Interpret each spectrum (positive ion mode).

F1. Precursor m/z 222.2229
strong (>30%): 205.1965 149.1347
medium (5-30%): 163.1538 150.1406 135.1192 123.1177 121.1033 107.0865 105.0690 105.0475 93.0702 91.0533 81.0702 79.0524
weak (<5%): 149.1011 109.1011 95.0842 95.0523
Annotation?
Ion formula C15H28N+; adduct and structure open. RT 8.5 min.
Peaks: m/z 81.0702 C6H9+ | m/z 91.0533 C7H7+ | m/z 93.0702 C7H9+ | m/z 105.0690 C8H9+ | m/z 107.0865 C8H11+ | m/z 109.1011 C8H13+ | m/z 121.1033 C9H13+ | m/z 123.1177 C9H15+ loss of C6H13N | m/z 135.1192 C10H15+ loss of C5H13N | m/z 149.1347 C11H17+ loss of C4H11N | m/z 205.1965 C15H25+ loss of NH3

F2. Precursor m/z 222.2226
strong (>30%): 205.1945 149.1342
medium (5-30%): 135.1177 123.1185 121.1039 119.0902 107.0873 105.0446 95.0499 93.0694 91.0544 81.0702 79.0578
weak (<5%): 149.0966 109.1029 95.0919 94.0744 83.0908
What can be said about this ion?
Ion formula C15H28N+; adduct and structure open. RT 8.6 min.
Peaks: m/z 81.0702 C6H9+ | m/z 91.0544 C7H7+ | m/z 93.0694 C7H9+ | m/z 107.0873 C8H11+ | m/z 109.1029 C8H13+ | m/z 123.1185 C9H15+ loss of C6H13N | m/z 135.1177 C10H15+ loss of C5H13N | m/z 149.1342 C11H17+ loss of C4H11N | m/z 205.1945 C15H25+ loss of NH3

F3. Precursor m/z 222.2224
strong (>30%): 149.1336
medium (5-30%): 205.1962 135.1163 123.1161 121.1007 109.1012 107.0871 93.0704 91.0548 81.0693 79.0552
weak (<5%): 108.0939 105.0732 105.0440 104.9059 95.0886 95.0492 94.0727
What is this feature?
Ion formula C15H28N+; adduct and structure open. RT 8.6 min.
Peaks: m/z 79.0552 C6H7+ | m/z 81.0693 C6H9+ | m/z 91.0548 C7H7+ | m/z 93.0704 C7H9+ | m/z 107.0871 C8H11+ | m/z 109.1012 C8H13+ | m/z 121.1007 C9H13+ | m/z 123.1161 C9H15+ loss of C6H13N | m/z 135.1163 C10H15+ loss of C5H13N | m/z 149.1336 C11H17+ loss of C4H11N | m/z 205.1962 C15H25+ loss of NH3

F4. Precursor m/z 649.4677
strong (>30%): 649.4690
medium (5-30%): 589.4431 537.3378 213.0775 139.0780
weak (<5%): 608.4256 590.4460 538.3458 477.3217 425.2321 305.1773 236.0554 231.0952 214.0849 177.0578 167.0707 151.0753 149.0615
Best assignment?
No annotation. RT 8.6 min.

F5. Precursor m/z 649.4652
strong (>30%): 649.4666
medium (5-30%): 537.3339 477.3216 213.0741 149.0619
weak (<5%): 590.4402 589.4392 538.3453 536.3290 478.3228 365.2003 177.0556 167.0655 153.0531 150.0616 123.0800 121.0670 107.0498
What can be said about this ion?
Unassigned. RT 8.6 min.

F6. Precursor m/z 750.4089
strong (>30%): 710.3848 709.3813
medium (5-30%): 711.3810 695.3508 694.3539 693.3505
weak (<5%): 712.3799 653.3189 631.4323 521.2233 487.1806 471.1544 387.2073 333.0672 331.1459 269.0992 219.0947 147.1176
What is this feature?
Unknown. RT 8.6 min.

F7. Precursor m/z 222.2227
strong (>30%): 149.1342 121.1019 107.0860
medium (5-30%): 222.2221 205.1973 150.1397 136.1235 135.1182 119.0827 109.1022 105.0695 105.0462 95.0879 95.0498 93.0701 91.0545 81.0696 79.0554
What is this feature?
Ion formula C15H28N+; adduct and structure open. RT 8.7 min.
Peaks: m/z 79.0554 C6H7+ | m/z 81.0696 C6H9+ | m/z 91.0545 C7H7+ | m/z 93.0701 C7H9+ | m/z 105.0695 C8H9+ | m/z 107.0860 C8H11+ | m/z 109.1022 C8H13+ | m/z 121.1019 C9H13+ | m/z 135.1182 C10H15+ loss of C5H13N | m/z 149.1342 C11H17+ loss of C4H11N | m/z 205.1973 C15H25+ loss of NH3 | m/z 222.2221 C15H28N+ precursor

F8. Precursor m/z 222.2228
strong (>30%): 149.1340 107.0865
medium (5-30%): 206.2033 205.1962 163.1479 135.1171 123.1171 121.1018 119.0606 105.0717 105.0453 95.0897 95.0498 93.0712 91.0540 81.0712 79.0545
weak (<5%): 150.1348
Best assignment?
Ion formula C15H28N+; adduct and structure open. RT 8.7 min.
Peaks: m/z 79.0545 C6H7+ | m/z 81.0712 C6H9+ | m/z 91.0540 C7H7+ | m/z 93.0712 C7H9+ | m/z 105.0717 C8H9+ | m/z 107.0865 C8H11+ | m/z 121.1018 C9H13+ | m/z 123.1171 C9H15+ loss of C6H13N | m/z 135.1171 C10H15+ loss of C5H13N | m/z 149.1340 C11H17+ loss of C4H11N | m/z 163.1479 C12H19+ loss of C3H9N | m/z 205.1962 C15H25+ loss of NH3

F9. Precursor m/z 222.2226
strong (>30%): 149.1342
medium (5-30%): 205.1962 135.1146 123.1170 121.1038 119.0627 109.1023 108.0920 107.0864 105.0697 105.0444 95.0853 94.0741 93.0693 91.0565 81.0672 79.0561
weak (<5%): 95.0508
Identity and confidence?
Ion formula C15H28N+; adduct and structure open. RT 8.7 min.
Peaks: m/z 79.0561 C6H7+ | m/z 93.0693 C7H9+ | m/z 95.0853 C7H11+ | m/z 105.0697 C8H9+ | m/z 107.0864 C8H11+ | m/z 109.1023 C8H13+ | m/z 123.1170 C9H15+ loss of C6H13N | m/z 149.1342 C11H17+ loss of C4H11N | m/z 205.1962 C15H25+ loss of NH3

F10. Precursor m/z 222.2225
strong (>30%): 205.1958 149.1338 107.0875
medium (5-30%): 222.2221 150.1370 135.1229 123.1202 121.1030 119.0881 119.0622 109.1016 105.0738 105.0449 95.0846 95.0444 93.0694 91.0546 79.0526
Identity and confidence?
Ion formula C15H28N+; adduct and structure open. RT 8.8 min.
Peaks: m/z 91.0546 C7H7+ | m/z 93.0694 C7H9+ | m/z 95.0846 C7H11+ | m/z 107.0875 C8H11+ | m/z 109.1016 C8H13+ | m/z 121.1030 C9H13+ | m/z 149.1338 C11H17+ loss of C4H11N | m/z 205.1958 C15H25+ loss of NH3 | m/z 222.2221 C15H28N+ precursor

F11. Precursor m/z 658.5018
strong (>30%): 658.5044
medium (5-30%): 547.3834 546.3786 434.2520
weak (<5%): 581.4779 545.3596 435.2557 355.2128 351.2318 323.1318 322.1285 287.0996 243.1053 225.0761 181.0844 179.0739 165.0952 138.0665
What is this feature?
Unassigned. RT 8.8 min.

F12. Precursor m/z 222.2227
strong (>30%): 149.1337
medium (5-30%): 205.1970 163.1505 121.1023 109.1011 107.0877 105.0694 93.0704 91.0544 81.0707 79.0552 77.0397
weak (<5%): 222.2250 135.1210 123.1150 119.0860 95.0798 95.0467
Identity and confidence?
Ion formula C15H28N+; adduct and structure open. RT 8.8 min.
Peaks: m/z 77.0397 C6H5+ | m/z 79.0552 C6H7+ | m/z 81.0707 C6H9+ | m/z 91.0544 C7H7+ | m/z 93.0704 C7H9+ | m/z 105.0694 C8H9+ | m/z 107.0877 C8H11+ | m/z 109.1011 C8H13+ | m/z 119.0860 C9H11+ | m/z 121.1023 C9H13+ | m/z 149.1337 C11H17+ loss of C4H11N | m/z 163.1505 C12H19+ loss of C3H9N | m/z 205.1970 C15H25+ loss of NH3 | m/z 222.2250 C15H28N+ precursor

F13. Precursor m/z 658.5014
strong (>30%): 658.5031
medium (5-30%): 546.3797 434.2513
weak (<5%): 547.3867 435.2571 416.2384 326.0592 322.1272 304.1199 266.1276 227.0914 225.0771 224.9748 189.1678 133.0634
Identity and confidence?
Not annotated. RT 8.8 min.

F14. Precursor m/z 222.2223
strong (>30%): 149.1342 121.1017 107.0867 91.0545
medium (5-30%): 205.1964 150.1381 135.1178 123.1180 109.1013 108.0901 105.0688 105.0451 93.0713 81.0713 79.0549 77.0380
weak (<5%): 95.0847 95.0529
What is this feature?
Ion formula C15H28N+; adduct and structure open. RT 8.8 min.
Peaks: m/z 77.0380 C6H5+ | m/z 79.0549 C6H7+ | m/z 81.0713 C6H9+ | m/z 91.0545 C7H7+ | m/z 93.0713 C7H9+ | m/z 107.0867 C8H11+ | m/z 109.1013 C8H13+ | m/z 121.1017 C9H13+ | m/z 123.1180 C9H15+ loss of C6H13N | m/z 135.1178 C10H15+ loss of C5H13N | m/z 149.1342 C11H17+ loss of C4H11N | m/z 205.1964 C15H25+ loss of NH3

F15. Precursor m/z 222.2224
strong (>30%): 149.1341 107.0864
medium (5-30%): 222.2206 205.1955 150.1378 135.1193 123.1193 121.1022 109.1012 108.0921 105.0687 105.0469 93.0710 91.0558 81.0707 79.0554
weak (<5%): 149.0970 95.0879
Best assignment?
Ion formula C15H28N+; adduct and structure open. RT 8.8 min.
Peaks: m/z 79.0554 C6H7+ | m/z 81.0707 C6H9+ | m/z 91.0558 C7H7+ | m/z 93.0710 C7H9+ | m/z 107.0864 C8H11+ | m/z 109.1012 C8H13+ | m/z 121.1022 C9H13+ | m/z 123.1193 C9H15+ loss of C6H13N | m/z 135.1193 C10H15+ loss of C5H13N | m/z 149.1341 C11H17+ loss of C4H11N | m/z 205.1955 C15H25+ loss of NH3 | m/z 222.2206 C15H28N+ precursor

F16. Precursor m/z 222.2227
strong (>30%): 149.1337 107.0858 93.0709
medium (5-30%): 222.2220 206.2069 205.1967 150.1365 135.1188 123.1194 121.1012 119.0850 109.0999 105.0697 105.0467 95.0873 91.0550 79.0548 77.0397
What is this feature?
Ion formula C15H28N+; adduct and structure open. RT 8.8 min.
Peaks: m/z 77.0397 C6H5+ | m/z 79.0548 C6H7+ | m/z 91.0550 C7H7+ | m/z 93.0709 C7H9+ | m/z 95.0873 C7H11+ | m/z 105.0697 C8H9+ | m/z 107.0858 C8H11+ | m/z 119.0850 C9H11+ | m/z 121.1012 C9H13+ | m/z 135.1188 C10H15+ loss of C5H13N | m/z 149.1337 C11H17+ loss of C4H11N | m/z 205.1967 C15H25+ loss of NH3 | m/z 222.2220 C15H28N+ precursor

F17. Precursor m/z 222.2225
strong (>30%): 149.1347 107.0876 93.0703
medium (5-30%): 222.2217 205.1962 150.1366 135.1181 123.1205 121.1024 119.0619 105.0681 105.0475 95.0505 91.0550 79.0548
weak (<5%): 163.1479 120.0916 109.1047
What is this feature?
Ion formula C15H28N+; adduct and structure open. RT 8.8 min.
Peaks: m/z 79.0548 C6H7+ | m/z 91.0550 C7H7+ | m/z 93.0703 C7H9+ | m/z 107.0876 C8H11+ | m/z 121.1024 C9H13+ | m/z 135.1181 C10H15+ loss of C5H13N | m/z 149.1347 C11H17+ loss of C4H11N | m/z 163.1479 C12H19+ loss of C3H9N | m/z 205.1962 C15H25+ loss of NH3 | m/z 222.2217 C15H28N+ precursor

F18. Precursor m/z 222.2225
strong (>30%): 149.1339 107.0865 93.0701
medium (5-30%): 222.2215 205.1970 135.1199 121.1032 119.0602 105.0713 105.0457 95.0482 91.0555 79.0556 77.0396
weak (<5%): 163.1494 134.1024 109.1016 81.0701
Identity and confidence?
Ion formula C15H28N+; adduct and structure open. RT 8.8 min.
Peaks: m/z 77.0396 C6H5+ | m/z 79.0556 C6H7+ | m/z 81.0701 C6H9+ | m/z 91.0555 C7H7+ | m/z 93.0701 C7H9+ | m/z 105.0713 C8H9+ | m/z 107.0865 C8H11+ | m/z 121.1032 C9H13+ | m/z 149.1339 C11H17+ loss of C4H11N | m/z 163.1494 C12H19+ loss of C3H9N | m/z 205.1970 C15H25+ loss of NH3 | m/z 222.2215 C15H28N+ precursor

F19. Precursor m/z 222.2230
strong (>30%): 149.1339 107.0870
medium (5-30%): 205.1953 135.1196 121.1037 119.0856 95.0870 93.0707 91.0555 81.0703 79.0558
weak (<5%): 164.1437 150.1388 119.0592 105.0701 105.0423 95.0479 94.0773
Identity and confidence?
Ion formula C15H28N+; adduct and structure open. RT 8.8 min.
Peaks: m/z 79.0558 C6H7+ | m/z 81.0703 C6H9+ | m/z 91.0555 C7H7+ | m/z 93.0707 C7H9+ | m/z 95.0870 C7H11+ | m/z 107.0870 C8H11+ | m/z 119.0856 C9H11+ | m/z 149.1339 C11H17+ loss of C4H11N | m/z 205.1953 C15H25+ loss of NH3

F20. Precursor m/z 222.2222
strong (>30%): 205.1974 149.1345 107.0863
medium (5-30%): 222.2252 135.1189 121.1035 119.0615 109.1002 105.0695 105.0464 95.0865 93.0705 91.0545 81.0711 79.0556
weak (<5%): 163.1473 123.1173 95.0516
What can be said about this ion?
Ion formula C15H28N+; adduct and structure open. RT 8.8 min.
Peaks: m/z 79.0556 C6H7+ | m/z 81.0711 C6H9+ | m/z 91.0545 C7H7+ | m/z 93.0705 C7H9+ | m/z 95.0865 C7H11+ | m/z 105.0695 C8H9+ | m/z 107.0863 C8H11+ | m/z 109.1002 C8H13+ | m/z 121.1035 C9H13+ | m/z 123.1173 C9H15+ loss of C6H13N | m/z 135.1189 C10H15+ loss of C5H13N | m/z 149.1345 C11H17+ loss of C4H11N | m/z 205.1974 C15H25+ loss of NH3 | m/z 222.2252 C15H28N+ precursor

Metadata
Acquired on: Maxis II HD
Run type: standard
Material: eicosanoid lipid standards
Project: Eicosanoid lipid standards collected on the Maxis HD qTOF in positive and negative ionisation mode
